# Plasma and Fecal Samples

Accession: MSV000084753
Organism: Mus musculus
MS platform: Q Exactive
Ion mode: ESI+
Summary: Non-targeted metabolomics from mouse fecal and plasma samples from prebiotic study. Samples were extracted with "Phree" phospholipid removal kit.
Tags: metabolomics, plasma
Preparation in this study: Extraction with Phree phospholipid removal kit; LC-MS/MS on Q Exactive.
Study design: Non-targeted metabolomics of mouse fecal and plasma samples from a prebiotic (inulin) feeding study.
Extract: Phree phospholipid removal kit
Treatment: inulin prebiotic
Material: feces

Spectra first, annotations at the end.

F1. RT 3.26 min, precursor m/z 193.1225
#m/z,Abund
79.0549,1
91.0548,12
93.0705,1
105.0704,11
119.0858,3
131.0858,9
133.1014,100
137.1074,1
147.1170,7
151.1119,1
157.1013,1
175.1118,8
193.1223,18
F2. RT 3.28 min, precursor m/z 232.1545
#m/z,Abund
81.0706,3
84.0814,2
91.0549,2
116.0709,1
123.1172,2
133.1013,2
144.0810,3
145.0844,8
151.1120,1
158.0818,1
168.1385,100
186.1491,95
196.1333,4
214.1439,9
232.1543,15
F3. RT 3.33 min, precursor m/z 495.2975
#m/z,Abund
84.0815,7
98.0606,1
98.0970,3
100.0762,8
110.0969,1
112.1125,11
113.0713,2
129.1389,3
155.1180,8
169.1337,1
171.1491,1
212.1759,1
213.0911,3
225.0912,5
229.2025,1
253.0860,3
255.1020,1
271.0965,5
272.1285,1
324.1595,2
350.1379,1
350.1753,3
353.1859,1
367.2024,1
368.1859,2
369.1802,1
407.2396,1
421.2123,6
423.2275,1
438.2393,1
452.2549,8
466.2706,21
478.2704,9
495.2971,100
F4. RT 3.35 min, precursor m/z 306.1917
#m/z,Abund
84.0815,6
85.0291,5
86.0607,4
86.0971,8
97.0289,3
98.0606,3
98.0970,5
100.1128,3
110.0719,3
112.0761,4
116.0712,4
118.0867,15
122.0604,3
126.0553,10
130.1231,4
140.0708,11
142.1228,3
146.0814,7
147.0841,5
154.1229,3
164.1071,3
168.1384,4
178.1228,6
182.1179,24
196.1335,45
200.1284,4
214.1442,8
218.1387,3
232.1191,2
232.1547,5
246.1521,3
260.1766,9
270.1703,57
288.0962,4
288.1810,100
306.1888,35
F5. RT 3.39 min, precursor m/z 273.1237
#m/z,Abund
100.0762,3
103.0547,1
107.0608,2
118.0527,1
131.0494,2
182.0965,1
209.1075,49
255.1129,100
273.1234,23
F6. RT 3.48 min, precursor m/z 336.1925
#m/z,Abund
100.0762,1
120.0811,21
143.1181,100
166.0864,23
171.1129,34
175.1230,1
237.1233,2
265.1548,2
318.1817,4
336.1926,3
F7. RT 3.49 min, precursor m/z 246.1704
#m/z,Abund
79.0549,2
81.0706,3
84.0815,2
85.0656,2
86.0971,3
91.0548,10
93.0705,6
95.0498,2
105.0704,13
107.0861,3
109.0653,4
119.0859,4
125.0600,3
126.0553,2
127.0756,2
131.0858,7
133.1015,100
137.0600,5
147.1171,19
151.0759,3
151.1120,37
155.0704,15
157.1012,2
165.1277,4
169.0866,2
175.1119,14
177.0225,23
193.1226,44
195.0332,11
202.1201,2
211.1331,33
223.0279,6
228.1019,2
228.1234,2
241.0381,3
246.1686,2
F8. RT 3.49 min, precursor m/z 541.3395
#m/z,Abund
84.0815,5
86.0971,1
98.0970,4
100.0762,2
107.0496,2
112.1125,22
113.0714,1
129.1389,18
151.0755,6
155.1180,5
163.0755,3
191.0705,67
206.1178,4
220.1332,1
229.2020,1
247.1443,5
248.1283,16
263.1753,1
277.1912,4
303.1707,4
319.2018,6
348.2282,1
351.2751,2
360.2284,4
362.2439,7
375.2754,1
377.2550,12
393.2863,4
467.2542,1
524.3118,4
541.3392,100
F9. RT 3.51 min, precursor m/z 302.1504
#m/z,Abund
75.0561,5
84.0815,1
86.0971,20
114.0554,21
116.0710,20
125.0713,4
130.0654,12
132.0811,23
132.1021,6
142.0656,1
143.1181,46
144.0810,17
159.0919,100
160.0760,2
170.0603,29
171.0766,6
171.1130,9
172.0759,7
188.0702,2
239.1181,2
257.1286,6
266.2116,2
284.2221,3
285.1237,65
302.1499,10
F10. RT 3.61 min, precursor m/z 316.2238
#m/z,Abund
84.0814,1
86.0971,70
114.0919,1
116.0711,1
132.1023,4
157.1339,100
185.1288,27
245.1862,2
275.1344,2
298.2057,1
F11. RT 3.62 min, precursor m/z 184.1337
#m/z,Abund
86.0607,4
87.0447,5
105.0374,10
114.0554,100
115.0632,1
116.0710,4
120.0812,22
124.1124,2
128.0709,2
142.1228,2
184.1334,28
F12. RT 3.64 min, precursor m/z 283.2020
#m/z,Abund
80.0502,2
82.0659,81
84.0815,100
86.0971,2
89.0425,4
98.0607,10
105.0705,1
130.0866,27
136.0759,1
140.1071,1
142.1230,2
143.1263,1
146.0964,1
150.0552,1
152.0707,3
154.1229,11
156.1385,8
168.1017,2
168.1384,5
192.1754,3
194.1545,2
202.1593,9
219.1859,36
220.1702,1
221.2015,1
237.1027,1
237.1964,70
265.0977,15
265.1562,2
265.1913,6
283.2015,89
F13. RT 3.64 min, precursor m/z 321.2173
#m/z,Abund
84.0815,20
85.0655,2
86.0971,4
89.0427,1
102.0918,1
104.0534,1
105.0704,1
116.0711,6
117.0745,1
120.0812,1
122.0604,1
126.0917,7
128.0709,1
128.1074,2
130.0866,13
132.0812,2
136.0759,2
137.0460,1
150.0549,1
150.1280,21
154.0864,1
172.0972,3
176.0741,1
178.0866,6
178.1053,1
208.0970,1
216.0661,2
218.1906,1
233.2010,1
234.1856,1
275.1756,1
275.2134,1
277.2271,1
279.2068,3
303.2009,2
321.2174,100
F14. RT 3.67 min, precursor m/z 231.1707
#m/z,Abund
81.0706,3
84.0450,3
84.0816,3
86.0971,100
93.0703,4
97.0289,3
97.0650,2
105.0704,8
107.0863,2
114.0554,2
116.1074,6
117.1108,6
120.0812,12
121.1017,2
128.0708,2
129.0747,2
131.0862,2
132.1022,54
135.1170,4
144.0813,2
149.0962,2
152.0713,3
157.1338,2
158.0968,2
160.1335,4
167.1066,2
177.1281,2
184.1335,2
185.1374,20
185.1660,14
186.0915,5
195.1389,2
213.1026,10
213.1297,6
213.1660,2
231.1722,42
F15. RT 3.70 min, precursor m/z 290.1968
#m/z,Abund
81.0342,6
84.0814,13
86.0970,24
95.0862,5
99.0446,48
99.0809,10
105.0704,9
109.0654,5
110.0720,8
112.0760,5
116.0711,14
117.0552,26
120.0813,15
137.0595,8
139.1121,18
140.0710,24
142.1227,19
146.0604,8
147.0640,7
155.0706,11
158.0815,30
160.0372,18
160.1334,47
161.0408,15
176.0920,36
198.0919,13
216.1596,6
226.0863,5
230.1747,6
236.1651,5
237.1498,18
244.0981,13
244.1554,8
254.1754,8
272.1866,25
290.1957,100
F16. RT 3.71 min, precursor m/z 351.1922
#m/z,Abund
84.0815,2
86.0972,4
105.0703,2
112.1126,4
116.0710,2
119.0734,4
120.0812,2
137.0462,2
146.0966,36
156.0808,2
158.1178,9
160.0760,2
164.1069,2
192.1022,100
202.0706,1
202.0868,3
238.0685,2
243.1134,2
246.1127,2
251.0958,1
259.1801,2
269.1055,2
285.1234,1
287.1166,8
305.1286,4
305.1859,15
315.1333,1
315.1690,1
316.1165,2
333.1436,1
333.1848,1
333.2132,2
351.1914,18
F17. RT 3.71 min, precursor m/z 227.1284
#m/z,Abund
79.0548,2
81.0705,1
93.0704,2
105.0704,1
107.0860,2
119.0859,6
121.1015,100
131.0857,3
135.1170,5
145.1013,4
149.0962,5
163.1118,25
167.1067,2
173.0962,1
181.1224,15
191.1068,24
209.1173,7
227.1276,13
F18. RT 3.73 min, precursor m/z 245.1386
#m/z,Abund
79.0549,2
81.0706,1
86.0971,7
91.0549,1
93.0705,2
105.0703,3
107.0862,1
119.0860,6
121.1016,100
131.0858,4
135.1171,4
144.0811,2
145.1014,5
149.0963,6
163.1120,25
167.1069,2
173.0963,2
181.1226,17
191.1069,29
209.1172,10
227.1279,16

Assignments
F1 (193.1225): Composition C12H17O2+; not identified further. Possibly formed in the source.
Peaks: 91.0548 = C7H7+; 105.0704 = C8H9+ loss of C4H8O2; 131.0858 = C10H11+ loss of C2H6O2; 133.1014 = C10H13+ loss of C2H4O2; 147.1170 = C11H15+ loss of CH2O2; 175.1118 = C12H15O+ loss of H2O; 193.1223 = C12H17O2+ (precursor)
F2 (232.1545): Composition C11H22NO4+; not identified further. Class: Carboxylic acids and derivatives.
Peaks: 168.1385 = C10H18NO+ loss of CH2O2 + H2O; 186.1491 = C10H20NO2+ loss of CH2O2; 196.1333 = C11H18NO2+ loss of 2 H2O; 214.1439 = C11H20NO3+ loss of H2O; 232.1543 = C11H22NO4+ (precursor)
F3 (495.2975): Ion C28H39N4O4+, likely [M+H]+ of C28H38N4O4; structure open. Class: Macrolactams.
Candidates for C28H38N4O4 [M+H]+, with the chance of each: O=C1CC2NCCCNCCCCN(CCCN1)C(=O)CCc1ccc(O)c(c1)Oc1ccc2cc1 (in silico) 0.18; not listed 0.82
Peaks: 84.0815 = C5H10N+; 98.0970 = C6H12N+; 100.0762 = C5H10NO+; 110.0969 = C7H12N+; 112.1125 = C7H14N+; 113.0713 = C5H9N2O+; 129.1389 = C7H17N2+; 155.1180 = C8H15N2O+; 169.1337 = C9H17N2O+; 171.1491 = C9H19N2O+; 212.1759 = C11H22N3O+; 213.0911 = C14H13O2+; 225.0912 = C15H13O2+; 229.2025 = C11H25N4O+; 253.0860 = C16H13O3+; 255.1020 = C16H15O3+; 271.0965 = C16H15O4+; 324.1595 = C20H22NO3+; 350.1753 = C22H24NO3+; 367.2024 = C22H27N2O3+; 368.1859 = C22H26NO4+; 421.2123 = C25H29N2O4+ loss of C3H10N2; 438.2393 = C25H32N3O4+ loss of C3H7N; 452.2549 = C26H34N3O4+ loss of C2H5N; 466.2706 = C27H36N3O4+ loss of CH3N; 478.2704 = C28H36N3O4+ loss of NH3; 495.2971 = C28H39N4O4+ (precursor)
F4 (306.1917): Best ion formula, uncertain: C14H28NO6+. Another ion of the same compound would help confirm this. (p = 0.71).
Peaks: 84.0815 = C5H10N+; 85.0291 = C4H5O2+; 86.0607 = C4H8NO+; 86.0971 = C5H12N+; 98.0970 = C6H12N+; 116.0712 = C5H10NO2+; 118.0867 = C5H12NO2+; 126.0553 = C6H8NO2+; 130.1231 = C7H16NO+; 140.0708 = C7H10NO2+; 146.0814 = C6H12NO3+; 178.1228 = C11H16NO+; 196.1335 = C11H18NO2+; 200.1284 = C10H18NO3+; 214.1442 = C11H20NO3+ loss of C3H8O3; 232.1547 = C11H22NO4+ loss of C3H6O2; 270.1703 = C14H24NO4+ loss of 2 H2O; 288.1810 = C14H26NO5+ loss of H2O; 306.1888 = C14H28NO6+ (precursor)
F5 (273.1237): Ion C15H17N2O3+, likely [M+H]+ of C15H16N2O3; structure open. Class: Carboxylic acids and derivatives.
Peaks: 209.1075 = C14H13N2+ loss of CH2O2 + H2O; 255.1129 = C15H15N2O2+ loss of H2O; 273.1234 = C15H17N2O3+ (precursor)
F6 (336.1925): Ion C17H26N3O4+, likely [M+H]+ of C17H25N3O4; structure open. (p = 0.98).
Candidates for C17H25N3O4 [M+H]+, with the chance of each: Gly-Leu-Phe, CC(C)CC(NC(=O)CN)C(=O)NC(Cc1ccccc1)C(=O)O 0.10; Leu-Gly-Phe, CC(C)CC(N)C(=O)NCC(=O)NC(Cc1ccccc1)C(=O)O 0.05; Val-Ala-Phe, CC(NC(=O)C(N)C(C)C)C(=O)NC(Cc1ccccc1)C(=O)O 0.04; not listed 0.81
Peaks: 120.0811 = C8H10N+; 143.1181 = C7H15N2O+; 166.0864 = C9H12NO2+; 171.1129 = C8H15N2O2+; 336.1926 = C17H26N3O4+ (precursor)
F7 (246.1704): Ion C12H24NO4+, likely [M+NH4]+ of C12H20O4; structure open.
Candidates for C12H20O4 [M+NH4]+, with the chance of each: 11-hydroxy-9,10-dihydrojasmonic acid, CC(O)CCCC1C(=O)CCC1CC(=O)O 0.19; 12-hydroxy-9,10-dihydrojasmonic acid, O=C(O)CC1CCC(=O)C1CCCCCO 0.03; not listed 0.78
Peaks: 91.0548 = C7H7+; 93.0705 = C7H9+; 105.0704 = C8H9+; 109.0653 = C7H9O+; 119.0859 = C9H11+; 131.0858 = C10H11+; 133.1015 = C10H13+; 147.1171 = C11H15+ loss of CH9NO4; 151.1120 = C10H15O+ loss of C2H9NO3; 165.1277 = C11H17O+ loss of CH7NO3; 175.1119 = C12H15O+ loss of H9NO3; 193.1226 = C12H17O2+ loss of 2 H2O + NH3; 211.1331 = C12H19O3+ loss of H2O + NH3; 246.1686 = C12H24NO4+ (precursor)
F8 (541.3395): Ion C30H45N4O5+, likely [M+H]+ of C30H44N4O5; structure open. (p = 0.90).
Peaks: 84.0815 = C5H10N+; 98.0970 = C6H12N+; 112.1125 = C7H14N+; 129.1389 = C7H17N2+; 151.0755 = C9H11O2+; 155.1180 = C8H15N2O+; 163.0755 = C10H11O2+; 191.0705 = C11H11O3+; 206.1178 = C12H16NO2+; 247.1443 = C14H19N2O2+; 248.1283 = C14H18NO3+; 277.1912 = C16H25N2O2+; 303.1707 = C17H23N2O3+; 319.2018 = C18H27N2O3+; 360.2284 = C20H30N3O3+; 362.2439 = C20H32N3O3+; 377.2550 = C20H33N4O3+; 393.2863 = C21H37N4O3+; 524.3118 = C30H42N3O5+ loss of NH3; 541.3392 = C30H45N4O5+ (precursor)
F9 (302.1504): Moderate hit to trp-pro, OC(=O)C1CCCN1C(=O)C(N)Cc1c[nH]c2ccccc12; C16H19N3O3 as [M+H]+. The formula is firmer than the structure.
Peaks: 132.0811 = C9H10N+; 144.0810 = C10H10N+; 159.0919 = C10H11N2+; 170.0603 = C11H8NO+; 257.1286 = C15H17N2O2+ loss of CH3NO; 285.1237 = C16H17N2O3+ loss of NH3; 302.1499 = C16H20N3O3+ (precursor)
F10 (316.2238): Ion C15H30N3O4+, likely [M+H]+ of C15H29N3O4; structure open.
Candidates for C15H29N3O4 [M+H]+, with the chance of each: Ala-Ile-Ile, CCC(C)C(NC(=O)C(NC(=O)C(C)N)C(C)CC)C(=O)O 0.08; Ala-Ile-Leu, CCC(C)C(NC(=O)C(C)N)C(=O)NC(CC(C)C)C(=O)O 0.06; Ala-Leu-Ile, CCC(C)C(NC(=O)C(CC(C)C)NC(=O)C(C)N)C(=O)O 0.05; Ala-Leu-Leu, CC(C)CC(NC(=O)C(CC(C)C)NC(=O)C(C)N)C(=O)O 0.03; not listed 0.78
Peaks: 86.0971 = C5H12N+; 132.1023 = C6H14NO2+; 157.1339 = C8H17N2O+; 185.1288 = C9H17N2O2+
F11 (184.1337): Composition C10H18NO2+; not identified further. (p = 1.00).
Peaks: 86.0607 = C4H8NO+ loss of C6H10O; 87.0447 = C4H7O2+ loss of C6H11N; 114.0554 = C5H8NO2+ loss of C5H10; 116.0710 = C5H10NO2+ loss of C5H8; 120.0812 = C8H10N+ loss of C2H8O2; 184.1334 = C10H18NO2+ (precursor)
F12 (283.2020): Composition C15H27N2O3+; not identified further. Class: Carboxylic acids and derivatives.
Peaks: 82.0659 = C5H8N+; 84.0815 = C5H10N+; 98.0607 = C5H8NO+; 130.0866 = C6H12NO2+; 154.1229 = C9H16NO+; 156.1385 = C9H18NO+; 168.1384 = C10H18NO+; 202.1593 = C14H20N+ loss of CH7NO3; 219.1859 = C14H23N2+ loss of CH2O2 + H2O; 237.1964 = C14H25N2O+ loss of CH2O2; 265.1913 = C15H25N2O2+ loss of H2O; 283.2015 = C15H27N2O3+ (precursor)
F13 (321.2173): Ion C18H29N2O3+, likely [M+H]+ of C18H28N2O3; structure open. Class: Carboxylic acids and derivatives.
Peaks: 84.0815 = C5H10N+; 85.0655 = C5H9O+; 86.0971 = C5H12N+; 105.0704 = C8H9+; 116.0711 = C5H10NO2+; 120.0812 = C8H10N+; 126.0917 = C7H12NO+; 128.0709 = C6H10NO2+; 128.1074 = C7H14NO+; 130.0866 = C6H12NO2+; 132.0812 = C9H10N+; 136.0759 = C8H10NO+; 150.0549 = C8H8NO2+; 150.1280 = C10H16N+; 154.0864 = C8H12NO2+; 172.0972 = C8H14NO3+; 178.0866 = C10H12NO2+; 208.0970 = C11H14NO3+; 218.1906 = C15H24N+; 234.1856 = C15H24NO+ loss of C3H5NO2; 277.2271 = C17H29N2O+ loss of CO2; 279.2068 = C16H27N2O2+ loss of C2H2O; 321.2174 = C18H29N2O3+ (precursor)
F14 (231.1707): Ion C11H23N2O3+, likely [M+H]+ of C11H22N2O3; structure open. Class: Carboxylic acids and derivatives. (p = 0.97).
Candidates for C11H22N2O3 [M+H]+, with the chance of each: Leucylvaline, CC(C)CC(N)C(=O)NC(C(=O)O)C(C)C 0.06; ValylIsoleucine, CCC(C)C(NC(=O)C(N)C(C)C)C(=O)O 0.04; Valylleucine, CC(C)CC(NC(=O)C(N)C(C)C)C(=O)O 0.03; 2-(5-aminopentanoylamino)-4-methylpentanoic acid, CC(C)CC(NC(=O)CCCCN)C(=O)O 0.03; not listed 0.84
Peaks: 86.0971 = C5H12N+; 105.0704 = C8H9+; 116.1074 = C6H14NO+; 120.0812 = C8H10N+; 132.1022 = C6H14NO2+ loss of C5H9NO; 185.1660 = C10H21N2O+ loss of CH2O2; 231.1722 = C11H23N2O3+ (precursor)
F15 (290.1968): Composition C14H28NO5+; not identified further. (p = 0.95).
Peaks: 81.0342 = C5H5O+; 84.0814 = C5H10N+; 86.0970 = C5H12N+; 95.0862 = C7H11+; 99.0446 = C5H7O2+; 99.0809 = C6H11O+; 105.0704 = C8H9+; 109.0654 = C7H9O+; 112.0760 = C6H10NO+; 116.0711 = C5H10NO2+; 117.0552 = C5H9O3+; 120.0813 = C8H10N+; 137.0595 = C8H9O2+; 139.1121 = C9H15O+; 140.0710 = C7H10NO2+; 142.1227 = C8H16NO+; 146.0604 = C9H8NO+; 155.0706 = C8H11O3+; 158.0815 = C7H12NO3+; 160.1334 = C8H18NO2+; 176.0920 = C7H14NO4+; 216.1596 = C11H22NO3+ loss of C3H6O2; 230.1747 = C12H24NO3+ loss of C2H4O2; 236.1651 = C14H22NO2+ loss of 3 H2O; 237.1498 = C14H21O3+ loss of 2 H2O + NH3; 244.1554 = C12H22NO4+ loss of C2H6O; 254.1754 = C14H24NO3+ loss of 2 H2O; 272.1866 = C14H26NO4+ loss of H2O; 290.1957 = C14H28NO5+ (precursor)
F16 (351.1922): Ion C18H27N2O5+, likely [M+H]+ of C18H26N2O5; structure open. Class: Carboxylic acids and derivatives. (p = 0.97).
Candidates for C18H26N2O5 [M+H]+, with the chance of each: CC(C)CC(NC(=O)C(C)NC(Cc1ccccc1)C(=O)O)C(=O)O (in silico) 0.07; CCC(C)C(NC(=O)C(C)NC(Cc1ccccc1)C(=O)O)C(=O)O (in silico) 0.06; not listed 0.87
Peaks: 112.1126 = C7H14N+; 146.0966 = C10H12N+; 158.1178 = C8H16NO2+; 192.1022 = C11H14NO2+; 305.1859 = C17H25N2O3+ loss of CH2O2; 351.1914 = C18H27N2O5+ (precursor)
F17 (227.1284): Composition C12H19O4+; not identified further. (p = 1.00) May be an in-source fragment of F18.
Peaks: 119.0859 = C9H11+; 121.1015 = C9H13+; 135.1170 = C10H15+ loss of C2H4O4; 145.1013 = C11H13+ loss of CH6O4; 149.0962 = C10H13O+ loss of C2H6O3; 163.1118 = C11H15O+ loss of CH2O2 + H2O; 181.1224 = C11H17O2+ loss of CH2O2; 191.1068 = C12H15O2+ loss of 2 H2O; 209.1173 = C12H17O3+ loss of H2O; 227.1276 = C12H19O4+ (precursor)
F18 (245.1386): Ion C12H21O5+, likely [M+H]+ of C12H20O5; structure open.
Peaks: 119.0860 = C9H11+; 121.1016 = C9H13+; 135.1171 = C10H15+; 145.1014 = C11H13+; 149.0963 = C10H13O+ loss of C2H8O4; 163.1120 = C11H15O+ loss of CH6O4; 181.1226 = C11H17O2+ loss of CH2O2 + H2O; 191.1069 = C12H15O2+ loss of 3 H2O; 209.1172 = C12H17O3+ loss of 2 H2O; 227.1279 = C12H19O4+ loss of H2O
